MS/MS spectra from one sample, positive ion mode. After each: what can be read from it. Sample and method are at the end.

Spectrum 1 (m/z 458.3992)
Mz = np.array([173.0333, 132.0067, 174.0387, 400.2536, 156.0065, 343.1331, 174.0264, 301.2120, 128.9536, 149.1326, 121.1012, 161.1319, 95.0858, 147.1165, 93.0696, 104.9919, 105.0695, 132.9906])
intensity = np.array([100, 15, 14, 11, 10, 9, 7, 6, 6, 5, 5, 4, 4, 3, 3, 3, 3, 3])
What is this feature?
No annotation. It comes off at 646 s.

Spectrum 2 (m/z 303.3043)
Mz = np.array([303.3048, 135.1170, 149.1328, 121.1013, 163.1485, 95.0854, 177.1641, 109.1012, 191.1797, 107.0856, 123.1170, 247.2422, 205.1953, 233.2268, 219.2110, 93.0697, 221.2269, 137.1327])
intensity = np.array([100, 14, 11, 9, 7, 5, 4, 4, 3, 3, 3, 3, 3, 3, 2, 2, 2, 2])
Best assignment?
Ion formula C22H39+; adduct and structure open. Possibly formed in the source. Confidence 1.00. It comes off at 830 s.
Assigned peaks: m/z 303.3048 C22H39+ precursor | m/z 247.2422 C18H31+ loss of C4H8 | m/z 233.2268 C17H29+ loss of C5H10 | m/z 221.2269 C16H29+ loss of C6H10 | m/z 219.2110 C16H27+ loss of C6H12 | m/z 205.1953 C15H25+ loss of C7H14 | m/z 191.1797 C14H23+ | m/z 177.1641 C13H21+ | m/z 163.1485 C12H19+ | m/z 149.1328 C11H17+ | m/z 137.1327 C10H17+ | m/z 135.1170 C10H15+ | m/z 123.1170 C9H15+ | m/z 121.1013 C9H13+ | m/z 109.1012 C8H13+ | m/z 107.0856 C8H11+ | m/z 95.0854 C7H11+ | m/z 93.0697 C7H9+

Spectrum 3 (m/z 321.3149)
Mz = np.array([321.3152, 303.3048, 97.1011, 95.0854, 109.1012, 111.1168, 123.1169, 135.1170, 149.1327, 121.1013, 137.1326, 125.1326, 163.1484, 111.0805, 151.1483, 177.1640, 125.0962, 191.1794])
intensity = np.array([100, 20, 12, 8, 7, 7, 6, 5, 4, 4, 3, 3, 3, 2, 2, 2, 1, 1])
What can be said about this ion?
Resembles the [M+H-H2O]+ spectrum of Lactobacillic acid (CCCCCCC1CC1CCCCCCCCCC(=O)O, m/z 279.2682); the precursor differs by +C3H6. That gives C22H41O+. It comes off at 835 s.
Assigned peaks: m/z 321.3152 C22H41O+ precursor | m/z 303.3048 C22H39+ loss of H2O | m/z 191.1794 C14H23+ | m/z 177.1640 C13H21+ | m/z 163.1484 C12H19+ | m/z 151.1483 C11H19+ | m/z 149.1327 C11H17+ | m/z 137.1326 C10H17+ | m/z 135.1170 C10H15+ | m/z 125.1326 C9H17+ | m/z 125.0962 C8H13O+ | m/z 123.1169 C9H15+ | m/z 121.1013 C9H13+ | m/z 111.1168 C8H15+ | m/z 111.0805 C7H11O+ | m/z 109.1012 C8H13+ | m/z 97.1011 C7H13+ | m/z 95.0854 C7H11+

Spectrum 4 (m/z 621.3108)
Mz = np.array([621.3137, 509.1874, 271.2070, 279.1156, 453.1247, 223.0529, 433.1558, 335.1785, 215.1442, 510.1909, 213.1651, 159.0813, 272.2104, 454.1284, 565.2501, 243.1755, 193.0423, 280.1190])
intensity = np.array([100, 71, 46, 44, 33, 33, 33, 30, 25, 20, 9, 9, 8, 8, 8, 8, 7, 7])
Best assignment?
Likely formula C33H50O7P2 ([M+H]+, ion C33H51O7P2+). Confidence 0.95. It comes off at 716 s.
Ranked candidates for C33H50O7P2 [M+H]+: CC(C)(C)c1ccc(OP2OCC3(CO2)COP(=O)(Oc2ccc(C(C)(C)C)cc2C(C)(C)C)OC3)c(C(C)(C)C)c1 0.30 | CC(C)(C)c1ccc(OP2(=O)OCC3(CO2)COP(=O)(c2ccc(C(C)(C)C)cc2C(C)(C)C)OC3)c(C(C)(C)C)c1 (in silico) 0.04 | other 0.66
Assigned peaks: m/z 621.3137 C33H51O7P2+ precursor | m/z 565.2501 C29H43O7P2+ loss of C4H8 | m/z 509.1874 C25H35O7P2+ | m/z 453.1247 C21H27O7P2+ | m/z 433.1558 C19H31O7P2+ | m/z 279.1156 C15H20O3P+ | m/z 271.2070 C19H27O+ | m/z 243.1755 C17H23O+ | m/z 223.0529 C11H12O3P+ | m/z 215.1442 C15H19O+ | m/z 159.0813 C11H11O+

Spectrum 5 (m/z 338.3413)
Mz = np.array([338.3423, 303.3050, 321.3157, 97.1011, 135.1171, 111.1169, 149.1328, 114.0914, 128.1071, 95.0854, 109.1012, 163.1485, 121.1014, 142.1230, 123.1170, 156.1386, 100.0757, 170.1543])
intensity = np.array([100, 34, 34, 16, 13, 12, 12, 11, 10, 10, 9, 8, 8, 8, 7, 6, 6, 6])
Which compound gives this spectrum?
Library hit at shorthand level: FA 22:1 amide | C22H43NO | [M+H]+. It comes off at 832 s.
Assigned peaks: m/z 338.3423 C22H44NO+ precursor | m/z 321.3157 C22H41O+ loss of NH3 | m/z 303.3050 C22H39+ loss of H2O + NH3 | m/z 170.1543 C10H20NO+ | m/z 163.1485 C12H19+ | m/z 156.1386 C9H18NO+ | m/z 149.1328 C11H17+ | m/z 142.1230 C8H16NO+ | m/z 135.1171 C10H15+ | m/z 128.1071 C7H14NO+ | m/z 123.1170 C9H15+ | m/z 121.1014 C9H13+ | m/z 114.0914 C6H12NO+ | m/z 111.1169 C8H15+ | m/z 109.1012 C8H13+ | m/z 97.1011 C7H13+

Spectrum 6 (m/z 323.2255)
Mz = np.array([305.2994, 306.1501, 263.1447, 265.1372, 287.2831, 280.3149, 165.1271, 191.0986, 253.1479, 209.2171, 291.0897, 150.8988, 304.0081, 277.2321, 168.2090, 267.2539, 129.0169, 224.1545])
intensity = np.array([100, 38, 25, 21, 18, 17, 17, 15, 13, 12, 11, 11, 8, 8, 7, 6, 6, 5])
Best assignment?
Not annotated. It comes off at 690 s.

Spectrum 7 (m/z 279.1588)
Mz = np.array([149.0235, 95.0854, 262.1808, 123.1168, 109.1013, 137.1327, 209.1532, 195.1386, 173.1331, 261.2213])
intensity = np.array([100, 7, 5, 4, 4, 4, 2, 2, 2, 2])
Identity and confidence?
Formula C16H22O4, ion [M+H]+. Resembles Dibutyl phthalate (C(=O)(OCCCC)c1ccccc1C(=O)OCCCC) but not peak for peak; possibly an isomer. It comes off at 680 s.
Assigned peaks: m/z 149.0235 C8H5O3+ | m/z 137.1327 C10H17+ | m/z 123.1168 C9H15+ | m/z 109.1013 C8H13+ | m/z 95.0854 C7H11+

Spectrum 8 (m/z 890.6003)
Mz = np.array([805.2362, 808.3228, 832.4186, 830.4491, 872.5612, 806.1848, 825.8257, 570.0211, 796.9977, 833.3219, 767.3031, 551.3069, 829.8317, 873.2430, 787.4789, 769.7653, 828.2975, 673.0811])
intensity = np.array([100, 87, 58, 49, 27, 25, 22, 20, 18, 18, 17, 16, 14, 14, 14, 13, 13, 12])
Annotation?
Not annotated. It comes off at 779 s.

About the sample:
Organism: Homo sapiens
MS platform: LTQ Velos ETD
Clinical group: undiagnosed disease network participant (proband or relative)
Material: blood plasma
Method: LC-MS/MS lipidomics positive mode
Dataset: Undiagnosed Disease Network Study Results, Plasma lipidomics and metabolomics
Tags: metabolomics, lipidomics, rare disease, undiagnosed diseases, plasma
